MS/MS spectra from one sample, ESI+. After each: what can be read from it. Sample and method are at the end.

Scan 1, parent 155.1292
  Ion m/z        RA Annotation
 155.1292     10000 C7H15N4+ precursor
 112.0870      3301 C5H10N3+ (C2H5N lost)
  85.0761      1986 C4H9N2+ (C3H6N2 lost)
  58.0656      1274 C3H8N+ (C4H7N3 lost)
 113.9638       648
  72.9374       319
 131.9742       251
  90.0010       162
-> Likely formula C7H14N4 ([M+H]+, ion C7H15N4+). (p = 0.96). Eluted at 8.9 min.
Possible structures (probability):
- 1,3,6,8-tetrazatricyclo[4.3.1.13,8]undecane, C1CN2CN3CN1CN(C2)C3 as [M+H]+ 0.39
- 2-methyl-1,3,5,7-tetrazatricyclo[3.3.1.13,7]decane, CC1N2CN3CN(C2)CN1C3 as [M+H]+ 0.08
- 1-methyl-3,5,7-triaza-1-azoniatricyclo[3.3.1.13,7]decane, C[N+]12CN3CN(CN(C3)C1)C2 as [M]+ 0.05
- other 0.48

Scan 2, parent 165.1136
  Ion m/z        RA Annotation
 124.0870     10000 C6H10N3+ (C2H3N lost)
 148.0869      4541 C8H10N3+ (NH3 lost)
 107.0604      3357 C6H7N2+ (C2H6N2 lost)
 165.1136      2035 C8H13N4+ precursor
  80.9481      1410
  83.0605      1282 C4H7N2+ (C4H6N2 lost)
  87.0441       928
 125.0710       925
  86.0601       628
 125.0820       613 C5H9N4+ (C3H4 lost)
-> Composition C8H13N4+; not identified further. (p = 1.00). Eluted at 9.0 min.

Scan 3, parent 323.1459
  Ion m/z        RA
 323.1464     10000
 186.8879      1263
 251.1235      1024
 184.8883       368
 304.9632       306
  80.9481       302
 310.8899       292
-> Unknown. Eluted at 9.1 min.

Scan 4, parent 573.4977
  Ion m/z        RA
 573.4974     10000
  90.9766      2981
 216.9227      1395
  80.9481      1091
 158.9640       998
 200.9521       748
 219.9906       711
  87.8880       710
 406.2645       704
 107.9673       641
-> No annotation. Eluted at 9.2 min.

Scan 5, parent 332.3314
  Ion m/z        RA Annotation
 332.3317     10000 C23H42N+ precursor
  91.0545      4624   C7H7+
 240.2679      2727 C16H34N+ (C7H8 lost)
 149.0597      2380
 107.9670      2241
  58.0656      1588  C3H8N+
 128.9534       947
 184.8883       673
  80.9482       652
  87.0441       482
-> Benzyl-dimethyl-tetradecylammonium, CCCCCCCCCCCCCC[N+](C)(C)Cc1ccccc1 or a close isomer (C23H42N, [M]+). Likely class: Benzene and substituted derivatives. (p = 0.97). Eluted at 9.3 min.
Possible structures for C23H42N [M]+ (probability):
- Benzyl-dimethyl-tetradecylammonium, CCCCCCCCCCCCCC[N+](C)(C)Cc1ccccc1 0.97
- other 0.03

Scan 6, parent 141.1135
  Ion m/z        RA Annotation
 141.1136     10000 C6H13N4+ precursor
 112.0870      5537 C5H10N3+ (CH3N lost)
  85.0762      3123 C4H9N2+ (C2H4N2 lost)
  98.0713      1864 C4H8N3+ (C2H5N lost)
  58.0656       933 C3H8N+ (C3H5N3 lost)
  71.0607       613 C3H7N2+ (C3H6N2 lost)
  74.0967       275
-> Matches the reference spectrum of Methenamine. Formula C6H12N4, ion [M+H]+, structure C1N2CN3CN1CN(C2)C3. Eluted at 9.4 min.

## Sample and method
Source: Mus musculus
MS platform: Q Exactive
Preparation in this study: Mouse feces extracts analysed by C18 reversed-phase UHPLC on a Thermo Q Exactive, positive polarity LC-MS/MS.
Material: feces
Medium: high-fat diet
Genotype: Fpr1 knockout
Study: SEED - Fpr1
Accession: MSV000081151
